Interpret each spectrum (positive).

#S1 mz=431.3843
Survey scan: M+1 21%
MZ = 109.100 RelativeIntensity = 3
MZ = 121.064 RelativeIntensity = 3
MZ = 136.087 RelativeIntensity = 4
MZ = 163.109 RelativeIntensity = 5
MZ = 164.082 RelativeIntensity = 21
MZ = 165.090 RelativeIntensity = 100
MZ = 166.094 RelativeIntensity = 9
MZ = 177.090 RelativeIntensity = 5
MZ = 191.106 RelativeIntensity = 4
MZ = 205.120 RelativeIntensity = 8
[M+H]+ of C29H50O2: alpha-Tocopherol, Cc1c(C)c2c(c(C)c1O)CCC(C)(CCCC(C)CCCC(C)CCCC(C)C)O2, or an isomer much like it. tR 10.6 min. CE 32.
Chance of each structure for C29H50O2 [M+H]+: alpha-Tocopherol, Cc1c(C)c2c(c(C)c1O)CCC(C)(CCCC(C)CCCC(C)CCCC(C)C)O2, p=0.13; not listed, p=0.87
Annotated peaks: 164.082 = C10H12O2+•; 165.090 = C10H13O2+; 177.090 = C11H13O2+; 205.120 = C13H17O2+

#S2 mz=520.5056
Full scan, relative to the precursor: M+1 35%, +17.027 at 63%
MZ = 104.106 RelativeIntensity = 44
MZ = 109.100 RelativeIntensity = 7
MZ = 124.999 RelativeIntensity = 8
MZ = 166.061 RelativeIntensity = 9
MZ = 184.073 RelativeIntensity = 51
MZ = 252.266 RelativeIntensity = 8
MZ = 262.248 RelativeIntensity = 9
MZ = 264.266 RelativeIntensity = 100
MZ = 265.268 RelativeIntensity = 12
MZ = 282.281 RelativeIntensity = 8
The ion is best explained as C34H66NO2+. tR 10.7 min. CE 39.
Annotated peaks: 104.106 = C5H14NO+; 109.100 = C8H13+; 264.266 = C18H34N+

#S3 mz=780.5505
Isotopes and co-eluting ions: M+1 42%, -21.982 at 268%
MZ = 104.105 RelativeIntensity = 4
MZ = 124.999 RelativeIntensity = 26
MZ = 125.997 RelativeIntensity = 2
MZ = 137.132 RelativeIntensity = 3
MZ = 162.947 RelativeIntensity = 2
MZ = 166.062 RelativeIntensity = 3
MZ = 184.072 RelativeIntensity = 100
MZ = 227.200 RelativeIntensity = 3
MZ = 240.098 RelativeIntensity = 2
C44H79NO8P+; most likely C44H78NO8P as [M+H]+. No structure assigned. tR 10.8 min. CE 60.
Annotated peaks: 124.999 = C2H6O4P+; 184.072 = C5H15NO4P+

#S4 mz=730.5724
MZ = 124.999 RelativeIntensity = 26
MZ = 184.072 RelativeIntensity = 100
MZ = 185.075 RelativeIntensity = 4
The ion is C41H81NO7P+. tR 10.8 min. CE 56.
Annotated peaks: 124.999 = C2H6O4P+; 184.072 = C5H15NO4P+

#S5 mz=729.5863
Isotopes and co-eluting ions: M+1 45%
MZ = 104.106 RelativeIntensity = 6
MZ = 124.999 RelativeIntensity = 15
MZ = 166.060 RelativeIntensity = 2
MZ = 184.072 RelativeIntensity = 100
[M+H]+ of SM 36:2;O2, C41H81N2O6P (rule-based lipid annotation). tR 10.9 min. CE 55.9.
Annotated peaks: 104.106 = C5H14NO+; 124.999 = C2H6O4P+; 184.072 = C5H15NO4P+

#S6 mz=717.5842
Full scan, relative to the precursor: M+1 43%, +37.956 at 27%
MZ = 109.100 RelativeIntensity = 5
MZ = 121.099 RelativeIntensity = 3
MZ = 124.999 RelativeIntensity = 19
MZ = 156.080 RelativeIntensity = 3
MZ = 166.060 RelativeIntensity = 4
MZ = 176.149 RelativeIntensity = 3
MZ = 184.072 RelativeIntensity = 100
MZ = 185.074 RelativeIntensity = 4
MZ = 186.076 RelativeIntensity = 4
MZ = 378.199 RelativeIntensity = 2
[M+H]+ of SM 35:1;O2, C40H81N2O6P (rule-based lipid annotation). Sum composition; the individual chains are not resolved. tR 10.9 min. CE 55.
Annotated peaks: 109.100 = C8H13+; 124.999 = C2H6O4P+; 184.072 = C5H15NO4P+

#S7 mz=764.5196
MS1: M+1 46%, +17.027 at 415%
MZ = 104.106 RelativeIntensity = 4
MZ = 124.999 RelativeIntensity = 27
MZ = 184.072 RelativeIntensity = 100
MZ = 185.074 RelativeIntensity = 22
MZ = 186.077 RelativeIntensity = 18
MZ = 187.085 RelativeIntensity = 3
The ion is C43H75NO8P+. tR 10.9 min. CE 58.7.
Annotated peaks: 104.106 = C5H14NO+; 124.999 = C2H6O4P+; 184.072 = C5H15NO4P+

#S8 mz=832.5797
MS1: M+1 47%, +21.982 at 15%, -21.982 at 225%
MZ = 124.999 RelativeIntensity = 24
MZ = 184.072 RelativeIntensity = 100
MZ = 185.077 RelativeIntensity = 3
Lipid: PC 40:7 (C48H82NO8P, [M+H]+). tR 11.0 min. CE 64.
Annotated peaks: 124.999 = C2H6O4P+; 184.072 = C5H15NO4P+

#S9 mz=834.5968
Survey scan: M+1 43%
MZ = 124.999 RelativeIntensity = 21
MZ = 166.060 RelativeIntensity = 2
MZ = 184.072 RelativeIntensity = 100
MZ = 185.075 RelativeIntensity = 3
PC 40:6, C48H84NO8P, [M+H]+; phosphatidylcholine by its class-specific fragments. tR 11.1 min. CE 64.3.
Annotated peaks: 124.999 = C2H6O4P+; 184.072 = C5H15NO4P+

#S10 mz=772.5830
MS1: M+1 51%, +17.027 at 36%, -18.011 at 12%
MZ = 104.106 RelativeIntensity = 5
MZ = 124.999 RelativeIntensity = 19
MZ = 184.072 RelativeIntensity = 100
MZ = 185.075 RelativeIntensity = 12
The ion is C43H83NO8P+. tR 11.2 min. CE 59.
Annotated peaks: 104.106 = C5H14NO+; 124.999 = C2H6O4P+; 184.072 = C5H15NO4P+

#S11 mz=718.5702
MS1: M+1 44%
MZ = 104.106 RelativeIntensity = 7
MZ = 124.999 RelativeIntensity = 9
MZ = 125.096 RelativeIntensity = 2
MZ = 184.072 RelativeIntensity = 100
Lipid: PC O-32:1 (C40H80NO7P, [M+H]+). Sum composition; the individual chains are not resolved. tR 11.4 min. CE 55.
Annotated peaks: 104.106 = C5H14NO+; 124.999 = C2H6O4P+; 184.072 = C5H15NO4P+

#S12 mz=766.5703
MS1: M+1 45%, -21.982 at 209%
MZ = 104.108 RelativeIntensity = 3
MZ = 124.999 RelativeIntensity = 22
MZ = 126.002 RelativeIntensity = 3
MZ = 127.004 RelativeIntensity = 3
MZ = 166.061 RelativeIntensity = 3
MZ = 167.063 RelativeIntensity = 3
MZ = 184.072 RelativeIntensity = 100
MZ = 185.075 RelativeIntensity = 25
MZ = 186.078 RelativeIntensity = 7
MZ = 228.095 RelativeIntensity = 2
The ion is C44H81NO7P+. tR 11.5 min. CE 59.
Annotated peaks: 124.999 = C2H6O4P+; 184.072 = C5H15NO4P+

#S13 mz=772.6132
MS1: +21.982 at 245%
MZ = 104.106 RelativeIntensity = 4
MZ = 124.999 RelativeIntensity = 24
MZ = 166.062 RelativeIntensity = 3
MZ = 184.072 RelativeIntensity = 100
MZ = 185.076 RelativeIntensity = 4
Level 3: PC O-36:2 | C44H86NO7P | [M+H]+. tR 11.5 min. CE 59.
Annotated peaks: 104.106 = C5H14NO+; 124.999 = C2H6O4P+; 184.072 = C5H15NO4P+

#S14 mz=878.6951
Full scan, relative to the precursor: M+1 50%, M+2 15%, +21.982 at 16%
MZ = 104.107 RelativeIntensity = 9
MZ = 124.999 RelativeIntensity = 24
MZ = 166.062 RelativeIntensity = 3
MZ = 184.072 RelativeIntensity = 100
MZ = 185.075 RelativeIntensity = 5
ether phosphatidylcholine; PC O-44:5; C52H96NO7P; [M+H]+. Sum composition; the individual chains are not resolved. tR 11.7 min. CE 68.
Annotated peaks: 104.107 = C5H14NO+; 124.999 = C2H6O4P+; 184.072 = C5H15NO4P+

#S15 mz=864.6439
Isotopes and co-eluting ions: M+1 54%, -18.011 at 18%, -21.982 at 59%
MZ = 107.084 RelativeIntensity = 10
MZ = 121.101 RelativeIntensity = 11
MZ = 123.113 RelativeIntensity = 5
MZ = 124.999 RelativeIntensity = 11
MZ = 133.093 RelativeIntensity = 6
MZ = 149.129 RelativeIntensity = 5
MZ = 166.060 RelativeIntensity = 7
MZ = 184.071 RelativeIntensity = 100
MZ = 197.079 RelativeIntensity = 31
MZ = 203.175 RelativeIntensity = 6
Lipid: PC 42:5 (C50H90NO8P, [M+H]+). tR 11.8 min. CE 67.
Annotated peaks: 121.101 = C9H13+; 124.999 = C2H6O4P+; 184.071 = C5H15NO4P+; 197.079 = C10H13O4+

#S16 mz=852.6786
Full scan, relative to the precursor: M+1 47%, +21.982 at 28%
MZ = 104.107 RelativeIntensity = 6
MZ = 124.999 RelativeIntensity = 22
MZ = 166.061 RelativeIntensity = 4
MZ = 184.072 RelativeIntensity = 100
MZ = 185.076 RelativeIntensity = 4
ether phosphatidylcholine; PC O-42:4; C50H94NO7P; [M+H]+. tR 11.9 min. CE 66.
Annotated peaks: 104.107 = C5H14NO+; 124.999 = C2H6O4P+; 184.072 = C5H15NO4P+

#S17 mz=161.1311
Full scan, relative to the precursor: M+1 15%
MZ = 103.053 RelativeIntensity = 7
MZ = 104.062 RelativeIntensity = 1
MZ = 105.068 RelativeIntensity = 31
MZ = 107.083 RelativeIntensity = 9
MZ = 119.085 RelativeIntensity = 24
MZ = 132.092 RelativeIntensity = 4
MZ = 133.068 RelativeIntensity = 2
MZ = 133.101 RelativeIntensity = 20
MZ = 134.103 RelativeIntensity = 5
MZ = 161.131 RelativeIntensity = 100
The ion is C12H17+. May be an in-source fragment. tR 12.1 min. CE 10.
Annotated peaks: 103.053 = C8H7+ (loss of C4H10); 105.068 = C8H9+ (loss of C4H8); 119.085 = C9H11+ (loss of C3H6); 132.092 = C10H12+•; 133.101 = C10H13+ (loss of C2H4); 161.131 = C12H17+ precursor

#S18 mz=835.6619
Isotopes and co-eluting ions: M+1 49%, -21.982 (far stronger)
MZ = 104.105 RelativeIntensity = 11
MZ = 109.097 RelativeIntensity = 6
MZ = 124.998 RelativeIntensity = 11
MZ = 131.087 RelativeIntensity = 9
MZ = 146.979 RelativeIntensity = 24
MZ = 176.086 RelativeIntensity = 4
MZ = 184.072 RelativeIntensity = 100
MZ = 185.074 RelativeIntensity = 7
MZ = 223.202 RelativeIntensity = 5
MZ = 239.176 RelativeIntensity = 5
The ion is C47H93N2NaO6P+. This ion alone may not settle the call. tR 12.2 min. CE 64.
Annotated peaks: 124.998 = C4HN2O3+; 223.202 = C13H28NaO+

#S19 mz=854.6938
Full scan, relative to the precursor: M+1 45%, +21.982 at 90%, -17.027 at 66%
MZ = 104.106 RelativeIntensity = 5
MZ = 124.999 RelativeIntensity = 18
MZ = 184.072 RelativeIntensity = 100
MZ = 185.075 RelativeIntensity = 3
Lipid: PC O-42:3 (C50H96NO7P, [M+H]+). Only the total of carbons and double bonds is known. tR 12.2 min. CE 66.
Annotated peaks: 104.106 = C5H14NO+; 124.999 = C2H6O4P+; 184.072 = C5H15NO4P+

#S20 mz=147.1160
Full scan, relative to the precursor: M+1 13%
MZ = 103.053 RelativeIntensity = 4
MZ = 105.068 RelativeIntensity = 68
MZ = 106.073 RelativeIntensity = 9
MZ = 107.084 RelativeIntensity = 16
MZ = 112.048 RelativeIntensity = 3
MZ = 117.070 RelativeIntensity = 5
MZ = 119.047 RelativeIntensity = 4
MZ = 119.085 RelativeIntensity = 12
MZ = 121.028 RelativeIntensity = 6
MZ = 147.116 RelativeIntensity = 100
The ion is C11H15+. May be an in-source fragment. tR 12.2 min. CE 9.
Annotated peaks: 103.053 = C8H7+ (loss of C3H8); 105.068 = C8H9+ (loss of C3H6); 119.085 = C9H11+ (loss of C2H4); 147.116 = C11H15+ precursor

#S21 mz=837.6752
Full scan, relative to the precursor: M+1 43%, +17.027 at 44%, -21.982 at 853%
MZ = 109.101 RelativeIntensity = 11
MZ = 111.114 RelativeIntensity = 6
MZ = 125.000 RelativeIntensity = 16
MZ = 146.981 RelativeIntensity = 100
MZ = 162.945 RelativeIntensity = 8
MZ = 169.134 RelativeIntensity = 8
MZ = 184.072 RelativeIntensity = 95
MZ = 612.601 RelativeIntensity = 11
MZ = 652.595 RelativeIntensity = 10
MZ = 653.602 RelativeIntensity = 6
The ion is C47H95N2NaO6P+. This ion alone may not settle the call. tR 12.5 min. CE 65.
Annotated peaks: 109.101 = C8H13+; 146.981 = C2H5NaO4P+; 612.601 = C40H79NNaO+

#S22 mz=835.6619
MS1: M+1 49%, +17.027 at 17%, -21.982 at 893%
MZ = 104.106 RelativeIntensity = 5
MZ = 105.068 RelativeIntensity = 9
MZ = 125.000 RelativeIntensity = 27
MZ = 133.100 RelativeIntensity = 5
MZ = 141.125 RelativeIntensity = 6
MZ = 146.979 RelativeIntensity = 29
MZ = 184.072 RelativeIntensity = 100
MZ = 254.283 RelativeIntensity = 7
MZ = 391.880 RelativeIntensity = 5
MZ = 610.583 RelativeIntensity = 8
The ion is C47H93N2NaO6P+. This ion alone may not settle the call. tR 12.8 min. CE 64.
Annotated peaks: 104.106 = C5H14NO+; 133.100 = C10H13+; 254.283 = C17H36N+

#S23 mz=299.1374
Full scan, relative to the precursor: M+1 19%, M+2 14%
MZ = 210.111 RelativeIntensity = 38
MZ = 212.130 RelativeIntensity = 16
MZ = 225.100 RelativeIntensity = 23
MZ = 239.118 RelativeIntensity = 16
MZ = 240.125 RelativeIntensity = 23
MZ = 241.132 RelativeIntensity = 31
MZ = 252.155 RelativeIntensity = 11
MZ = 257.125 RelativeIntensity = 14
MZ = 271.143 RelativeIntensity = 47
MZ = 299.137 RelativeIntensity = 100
The ion is C17H19N2O3+. tR 13.9 min. CE 21.
Annotated peaks: 210.111 = C11H16NO3+ (loss of C6H3N); 212.130 = C14H16N2+•; 225.100 = C14H13N2O+ (loss of C3H6O2); 240.125 = C15H16N2O+•; 241.132 = C15H17N2O+ (loss of C2H2O2); 271.143 = C16H19N2O2+ (loss of CO); 299.137 = C17H19N2O3+ precursor

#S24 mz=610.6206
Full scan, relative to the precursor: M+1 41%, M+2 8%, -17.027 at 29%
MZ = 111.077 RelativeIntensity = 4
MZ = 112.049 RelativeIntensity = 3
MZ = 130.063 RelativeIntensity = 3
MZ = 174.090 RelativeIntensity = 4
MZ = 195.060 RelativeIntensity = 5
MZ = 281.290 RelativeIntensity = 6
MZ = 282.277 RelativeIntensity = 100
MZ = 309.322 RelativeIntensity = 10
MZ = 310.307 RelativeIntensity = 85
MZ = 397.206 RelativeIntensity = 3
The ion is C38H80N3O2+. This ion alone may not settle the call. tR 16.1 min. CE 46.
Annotated peaks: 282.277 = C18H36NO+; 310.307 = C20H40NO+

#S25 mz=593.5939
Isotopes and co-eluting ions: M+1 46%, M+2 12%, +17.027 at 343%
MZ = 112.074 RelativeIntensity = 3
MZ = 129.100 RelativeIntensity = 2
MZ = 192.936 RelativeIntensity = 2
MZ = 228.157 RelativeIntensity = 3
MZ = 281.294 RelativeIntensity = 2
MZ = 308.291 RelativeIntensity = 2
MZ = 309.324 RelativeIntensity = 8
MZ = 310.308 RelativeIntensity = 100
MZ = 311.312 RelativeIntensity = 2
C38H77N2O2+; most likely C38H76N2O2 as [M+H]+. No structure assigned. tR 16.4 min. CE 45.
Chance of each structure for C38H76N2O2 [M+H]+: CCCCCCCCCCCCCCCCCC(=O)NCCNC(=O)CCCCCCCCCCCCCCCCC, p=0.57; N-(2-aminoethyl)-N-octadecanoyloctadecanamide, CCCCCCCCCCCCCCCCCC(=O)N(CCN)C(=O)CCCCCCCCCCCCCCCCC, p=0.04; not listed, p=0.39
Annotated peaks: 309.324 = C20H41N2+; 310.308 = C20H40NO+

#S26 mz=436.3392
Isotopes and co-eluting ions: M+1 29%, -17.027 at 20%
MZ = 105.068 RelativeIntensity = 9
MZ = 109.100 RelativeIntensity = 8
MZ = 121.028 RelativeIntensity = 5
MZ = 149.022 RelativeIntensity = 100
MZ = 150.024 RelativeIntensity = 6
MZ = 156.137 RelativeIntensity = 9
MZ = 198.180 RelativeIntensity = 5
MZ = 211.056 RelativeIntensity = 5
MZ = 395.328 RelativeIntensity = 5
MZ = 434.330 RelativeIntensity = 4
The ion is C26H46NO4+. tR 16.6 min. CE 32.
Annotated peaks: 109.100 = C8H13+; 121.028 = C7H5O2+; 149.022 = C8H5O3+; 156.137 = C9H18NO+

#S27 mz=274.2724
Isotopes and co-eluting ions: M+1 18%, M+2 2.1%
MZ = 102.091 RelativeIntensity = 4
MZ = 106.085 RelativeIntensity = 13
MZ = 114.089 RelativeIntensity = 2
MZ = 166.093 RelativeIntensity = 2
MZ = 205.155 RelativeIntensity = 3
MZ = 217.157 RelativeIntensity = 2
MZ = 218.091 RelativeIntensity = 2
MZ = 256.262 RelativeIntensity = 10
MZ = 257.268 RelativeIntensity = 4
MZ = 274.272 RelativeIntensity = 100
The ion is C16H36NO2+. tR 16.6 min. CE 19.
Chance of each structure: Palmitic acid, CCCCCCCCCCCCCCCC(=O)O as [M+NH4]+, p=0.25; Lauryldiethanolamine, CCCCCCCCCCCCN(CCO)CCO as [M+H]+, p=0.07; Methyl pentadecanoate, CCCCCCCCCCCCCCC(=O)OC as [M+NH4]+, p=0.04; not listed, p=0.64
Annotated peaks: 102.091 = C5H12NO+; 106.085 = C4H12NO2+; 256.262 = C16H34NO+ (loss of H2O); 274.272 = C16H36NO2+ precursor

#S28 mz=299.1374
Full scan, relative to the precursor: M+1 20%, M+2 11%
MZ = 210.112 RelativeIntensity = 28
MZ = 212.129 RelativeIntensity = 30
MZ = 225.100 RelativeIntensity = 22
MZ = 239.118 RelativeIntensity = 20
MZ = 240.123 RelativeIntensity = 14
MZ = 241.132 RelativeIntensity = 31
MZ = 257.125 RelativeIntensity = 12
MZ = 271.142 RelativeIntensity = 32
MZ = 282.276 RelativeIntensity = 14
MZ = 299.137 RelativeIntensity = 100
The ion is C17H19N2O3+. tR 16.7 min. CE 21.
Annotated peaks: 210.112 = C11H16NO3+ (loss of C6H3N); 212.129 = C14H16N2+•; 225.100 = C14H13N2O+ (loss of C3H6O2); 240.123 = C15H16N2O+•; 241.132 = C15H17N2O+ (loss of C2H2O2); 271.142 = C16H19N2O2+ (loss of CO); 299.137 = C17H19N2O3+ precursor

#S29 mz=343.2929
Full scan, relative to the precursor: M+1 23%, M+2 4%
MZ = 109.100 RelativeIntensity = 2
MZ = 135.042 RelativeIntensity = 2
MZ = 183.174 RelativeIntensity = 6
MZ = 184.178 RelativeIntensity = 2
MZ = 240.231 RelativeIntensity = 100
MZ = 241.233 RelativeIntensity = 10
The ion is C19H39N2O3+. tR 16.9 min. CE 25.
Annotated peaks: 183.174 = C12H23O+; 240.231 = C15H30NO+

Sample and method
Organism: Homo sapiens
Instrument: Agilent 6550 QTOF
This injection: clinical group: unexplained infertility; material: follicular fluid; method: RPLC positive mode; fertility status: UI; sample source: Follicular fluid
Dataset: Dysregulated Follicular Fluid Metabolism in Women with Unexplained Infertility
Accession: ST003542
